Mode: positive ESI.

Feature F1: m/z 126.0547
126.0547[999] (precursor); 70.0650[353] (C4H8N+ (loss of C2O2)); 109.0742[285]; 98.0599[279] (C5H8NO+ (loss of CO))
Assignment: Ion formula C6H8NO2+; adduct and structure open. Estimated probability 0.99. RT 11 s. Energy setting: 50.

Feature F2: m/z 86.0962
86.0963[999] (precursor); 44.0494[386] (C2H6N+ (loss of C3H6)); 69.0698[136] (C5H9+ (loss of NH3)); 41.0385[126] (C3H5+ (loss of C2H7N)); 43.0541[115] (C3H7+ (loss of C2H5N)); 57.0572[21]; 42.0337[21] (C2H4N+ (loss of C3H8)); 69.0333[21]; 58.0650[11]; 68.0493[10]
Assignment: Ion formula C5H12N+; adduct and structure open. May be an in-source fragment. Estimated probability 1.00. RT 11 s. Energy setting: 50.

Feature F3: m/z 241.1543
72.0807[999] (C4H10N+ (loss of C8H11NO3)); 86.0963[675] (C5H12N+ (loss of C7H9NO3)); 70.0650[408] (C4H8N+ (loss of C8H13NO3)); 82.0650[320] (C5H8N+ (loss of C7H13NO3)); 241.1551[286] (precursor); 55.0542[207] (C4H7+ (loss of C8H14N2O3)); 195.1510[162]; 69.0698[147] (C5H9+ (loss of C7H12N2O3)); 183.9036[127]
Assignment: Ion formula C12H21N2O3+; adduct and structure open. Likely class: Carboxylic acids and derivatives. Estimated probability 1.00. RT 14 s. Energy setting: 50.

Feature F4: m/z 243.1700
98.0599[999] (C5H8NO+ (loss of C7H15NO2)); 98.0963[666] (C6H12N+ (loss of C6H11NO3)); 70.0649[479] (C4H8N+ (loss of C8H15NO3)); 84.0806[347] (C5H10N+ (loss of C7H13NO3)); 86.0962[274] (C5H12N+ (loss of C7H11NO3)); 84.0442[190] (C4H6NO+ (loss of C8H17NO2)); 126.0550[137] (C6H8NO2+ (loss of C6H15NO)); 85.0840[65]; 148.0886[65]; 79.9108[64]; 74.0965[62] (C4H12N+ (loss of C8H11NO3))
Assignment: Ion formula C12H23N2O3+; adduct and structure open. Estimated probability 0.96. RT 10 s. Energy setting: 50.

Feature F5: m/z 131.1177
86.0963[999] (C5H12N+ (loss of CH3NO)); 69.0698[520] (C5H9+ (loss of CH6N2O)); 114.0911[411] (C6H12NO+ (loss of NH3)); 46.0287[256] (CH4NO+ (loss of C5H11N)); 58.0288[250] (C2H4NO+ (loss of C4H11N)); 131.1181[240] (precursor); 85.0842[173]; 85.0477[140]; 72.0807[137] (C4H10N+ (loss of C2H5NO)); 103.0540[128]; 41.0385[81] (C3H5+ (loss of C3H10N2O)); 57.0337[68] (C3H5O+ (loss of C3H10N2)); 107.8526[59]; 60.0557[59]
Assignment: C6H15N2O+; most likely C6H14N2O as [M+H]+. No structure assigned. Likely class: Carboxylic acids and derivatives. Estimated probability 0.97. RT 13 s. Energy setting: 50.
Ranked candidates for C6H14N2O [M+H]+: N-(5-aminopentyl)formamide, NCCCCCNC=O (0.45) | not listed (0.55)

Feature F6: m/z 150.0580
56.0494[999] (C3H6N+ (loss of C2H6O2S)); 61.0105[690] (C2H5S+ (loss of C3H7NO2)); 104.0527[410] (C4H10NS+ (loss of CH2O2)); 133.0316[251] (C5H9O2S+ (loss of NH3)); 102.0549[136] (C4H8NO2+ (loss of CH4S)); 87.0260[117] (C4H7S+ (loss of CH5NO2)); 74.0237[58] (C2H4NO2+ (loss of C3H8S)); 84.0444[51] (C4H6NO+ (loss of CH6OS)); 74.0601[50] (C3H8NO+ (loss of C2H4OS)); 80.9871[26]
Assignment: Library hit: Methionine; C5H11NO2S; [M+H]+; CSCCC(N)C(=O)O. RT 11 s. Energy setting: 50.

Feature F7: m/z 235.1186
110.0712[999] (C5H8N3+ histidine immonium); 235.1183[868] (precursor); 70.0649[379] (C4H8N+ pyrrolinium (proline/pyrrolidine immonium)); 82.0526[200]; 162.1028[102] (C9H12N3+ (loss of C2H3NO2)); 121.0398[71] (C6H5N2O+ (loss of C5H10N2O)); 81.0444[66] (C4H5N2+ (piece *Cc1cnc[nH]1)); 149.0356[64]; 164.2018[54]
Assignment: [M+H]+, C11H14N4O2, O=C1NC(Cc2cnc[nH]2)C(=O)N2CCCC12, Cyclo(his-pro) [level 2]. (Carboxylic acids and derivatives). RT 13 s. Energy setting: 50.

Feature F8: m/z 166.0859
120.0806[999] (C8H10N+ (loss of CH2O2)); 103.0541[136] (C8H7+ (loss of CH5NO2)); 107.0489[29] (C7H7O+ (loss of C2H5NO)); 93.0696[27] (C7H9+ (loss of C2H3NO2)); 131.0492[21] (C9H7O+ (loss of H2O + NH3)); 79.0542[17] (C6H7+ (loss of C3H5NO2)); 166.0862[15] (precursor)
Assignment: [M+H]+, C9H11NO2, NC(Cc1ccccc1)C(=O)O, Phenylalanine [level 2]. Compound class: Organic acids and derivatives / Carboxylic acids and derivatives. RT 11 s. Energy setting: 50.

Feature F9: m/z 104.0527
56.0494[999] (C3H6N+ (loss of CH4S)); 61.0106[660] (C2H5S+ (loss of C2H5N)); 58.0649[165] (C3H8N+ (loss of CH2S)); 87.0439[104]; 57.0333[56]; 60.0807[46] (C3H10N+ (loss of CS)); 74.0601[45]; 86.0602[41]
Assignment: Ion formula C4H10NS+; adduct and structure open. May be an in-source fragment. Estimated probability 1.00. RT 10 s. Energy setting: 50.

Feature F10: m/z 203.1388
86.0962[999] (C5H12N+ (loss of C4H7NO3)); 98.9990[237]; 113.0318[230]; 95.0272[198]
Assignment: Ion formula C9H19N2O3+; adduct and structure open. Likely class: Carboxylic acids and derivatives. Estimated probability 0.92. RT 14 s. Energy setting: 50.
Ranked candidates for C9H18N2O3 [M+H]+: Leu-ala, CC(C)CC(N)C(=O)NC(C)C(=O)O (0.29) | Ala-Ile, CCC(C)C(NC(=O)C(C)N)C(=O)O (0.03) | not listed (0.68)

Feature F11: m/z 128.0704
82.0648[999] (C5H8N+ (loss of CH2O2)); 100.0755[768] (C5H10NO+ (loss of CO)); 128.0708[734] (precursor); 70.0648[477] (C4H8N+ (loss of C2H2O2)); 55.0541[396] (C4H7+ (loss of C2H3NO2)); 86.0597[129] (C4H8NO+ (loss of C2H2O))
Assignment: C6H10NO2+; most likely C6H9NO2 as [M+H]+. No structure assigned. Estimated probability 0.82. RT 14 s. Energy setting: 50.

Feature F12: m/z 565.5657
282.2786[999] (C18H36NO+); 310.3095[878] (C20H40NO+); 89.1251[122]; 309.3283[118]; 226.8044[111]
Assignment: Ion formula C36H73N2O2+; adduct and structure open. Estimated probability 0.93. RT 13 s. Energy setting: 50.
Ranked candidates for C36H72N2O2 [M+H]+: N-[2-(hexadecanoylamino)ethyl]octadecanamide, CCCCCCCCCCCCCCCCCC(=O)NCCNC(=O)CCCCCCCCCCCCCCC (0.37) | N-[4-(hexadecanoylamino)butyl]hexadecanamide, CCCCCCCCCCCCCCCC(=O)NCCCCNC(=O)CCCCCCCCCCCCCCC (0.07) | not listed (0.56)

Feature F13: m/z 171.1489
72.0444[999] (C3H6NO+ (loss of C6H13N)); 46.0651[918] (C2H8N+ (loss of C7H11NO)); 72.0808[429] (C4H10N+ (loss of C5H9NO)); 89.0712[408] (C3H9N2O+ (loss of C6H10)); 91.1233[357]
Assignment: C9H19N2O+; most likely C9H18N2O as [M+H]+. No structure assigned. Likely class: Organic carbonic acids and derivatives. Estimated probability 0.94. RT 12 s. Energy setting: 50.

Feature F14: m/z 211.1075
98.0598[999] (C5H8NO+ (loss of C5H7NO2)); 70.0650[783] (C4H8N+ (loss of C6H7NO3)); 86.0963[188] (C5H12N+ (loss of C5H3NO3)); 111.0554[130] (C5H7N2O+ (loss of C5H8O2)); 72.0806[96] (C4H10N+ (loss of C6H5NO3)); 126.0550[78] (C6H8NO2+ (loss of C4H7NO)); 84.0444[74] (C4H6NO+ (loss of C6H9NO2)); 138.1285[50]; 183.1129[44] (C9H15N2O2+ (loss of CO)); 155.1546[42]; 211.1086[41] (precursor); 128.1555[35]
Assignment: Ion formula C10H15N2O3+; adduct and structure open. Estimated probability 0.99. RT 11 s. Energy setting: 50.
Ranked candidates for C10H14N2O3 [M+H]+: Cyclic-Pro-hyp, O=C1C2CC(O)CN2C(=O)C2CCCN12 (0.10) | not listed (0.90)

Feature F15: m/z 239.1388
98.0598[999] (C5H8NO+ (loss of C7H11NO2)); 70.0650[426] (C4H8N+ (loss of C8H11NO3)); 126.0546[193] (C6H8NO2+ (loss of C6H11NO)); 102.9578[191]; 59.9610[136]
Assignment: Ion formula C12H19N2O3+; adduct and structure open. Estimated probability 0.99. RT 10 s. Energy setting: 50.
Ranked candidates for C12H18N2O3 [M+H]+: O=C1CCCN1CC(=O)N1CC(O)(C2CC2)C1 (0.13) | not listed (0.87)

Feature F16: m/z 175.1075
112.0751[999] (C6H10NO+ (loss of CH5NO2)); 84.0807[913] (C5H10N+ (loss of C2H5NO3)); 72.0809[304] (C4H10N+ (loss of C3H5NO3)); 70.0650[256] (C4H8N+ (loss of C3H7NO3)); 130.0649[157]
Assignment: Ion formula C7H15N2O3+; adduct and structure open. Likely class: Carboxylic acids and derivatives. Estimated probability 0.99. RT 10 s. Energy setting: 50.
Ranked candidates for C7H14N2O3 [M+H]+: N-epsilon-Formyl-L-lysine, NC(CCCCNC=O)C(=O)O (0.14) | not listed (0.86)

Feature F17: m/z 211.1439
98.0599[999] (C5H8NO+ (loss of C6H11NO)); 70.0650[852] (C4H8N+ (loss of C7H11NO2)); 86.0959[270] (C5H12N+ (loss of C6H7NO2)); 211.1443[199] (precursor); 72.0806[119] (C4H10N+ (loss of C7H9NO2)); 111.0555[110]; 84.0440[82] (C4H6NO+ (loss of C7H13NO)); 126.0550[80]; 84.0811[65] (C5H10N+ (loss of C6H9NO2)); 56.0497[58]; 183.1499[53] (C10H19N2O+ (loss of CO)); 55.0541[49] (C4H7+ (loss of C7H12N2O2)); 100.1238[46]; 86.1168[45]
Assignment: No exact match. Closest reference: Pro-ile, CCC(C)C(NC(=O)C1CCCN1)C(=O)O ([M+H]+ 229.1547), shifted by -18.0106 (-H2O). Ion formula C11H19N2O2+. Treat the relationship as a lead only. RT 13 s. Energy setting: 50.

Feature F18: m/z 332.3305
91.0541[999] (C7H7+); 58.0650[391] (C3H8N+); 332.3309[388] (precursor); 240.2682[228] (C16H34N+ (loss of C7H8)); 240.2989[12]
Assignment: Benzyl-dimethyl-tetradecylammonium, CCCCCCCCCCCCCC[N+](C)(C)Cc1ccccc1 or a close isomer (C23H42N, [M]+). Likely class: Benzene and substituted derivatives. Estimated probability 0.97. RT 11 s. Energy setting: 50.
Ranked candidates for C23H42N [M]+: Benzyl-dimethyl-tetradecylammonium, CCCCCCCCCCCCCC[N+](C)(C)Cc1ccccc1 (0.97) | not listed (0.03)

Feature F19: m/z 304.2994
91.0541[999] (C7H7+); 304.2997[363] (precursor); 58.0650[334] (C3H8N+); 212.2372[229] (C14H30N+ (loss of C7H8)); 84.0806[11]
Assignment: Benzododecinium, CCCCCCCCCCCC[N+](C)(C)Cc1ccccc1 or a close isomer (C21H38N, [M]+). Likely class: Benzene and substituted derivatives. Estimated probability 0.97. RT 12 s. Energy setting: 50.
Ranked candidates for C21H38N [M]+: Benzododecinium, CCCCCCCCCCCC[N+](C)(C)Cc1ccccc1 (0.97) | not listed (0.03)

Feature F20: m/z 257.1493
98.0600[999] (C5H8NO+ (loss of C7H13NO3)); 98.0964[680] (C6H12N+ (loss of C6H9NO4)); 70.0650[415] (C4H8N+ (loss of C8H13NO4)); 126.0545[184] (C6H8NO2+ (loss of C6H13NO2)); 211.1434[59] (C11H19N2O2+ (loss of CH2O2)); 57.9403[42]; 215.2600[38]; 65.8936[37]; 73.8839[37]
Assignment: C12H21N2O4+; most likely C12H20N2O4 as [M+H]+. No structure assigned. Likely class: Carboxylic acids and derivatives. Estimated probability 0.75. RT 12 s. Energy setting: 50.
Ranked candidates for C12H20N2O4 [M+H]+: CCC(C)C(NC(=O)CN1CCCC1=O)C(=O)O (0.10) | CC(C)CC(NC(=O)C1CCCN1C=O)C(=O)O (in silico) (0.06) | CCC(C)C(NC(=O)C1CCCN1C=O)C(=O)O (in silico) (0.05) | CC(C)CC(NC(=O)CN1CCCC1=O)C(=O)O (0.03) | not listed (0.76)

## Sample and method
Source: Escherichia coli
MS platform: Thermo Orbitrap Exploris 240
Run details: time: 0 h; material: culture supernatant; strain: clinical isolate; dose: 4x MIC
Study: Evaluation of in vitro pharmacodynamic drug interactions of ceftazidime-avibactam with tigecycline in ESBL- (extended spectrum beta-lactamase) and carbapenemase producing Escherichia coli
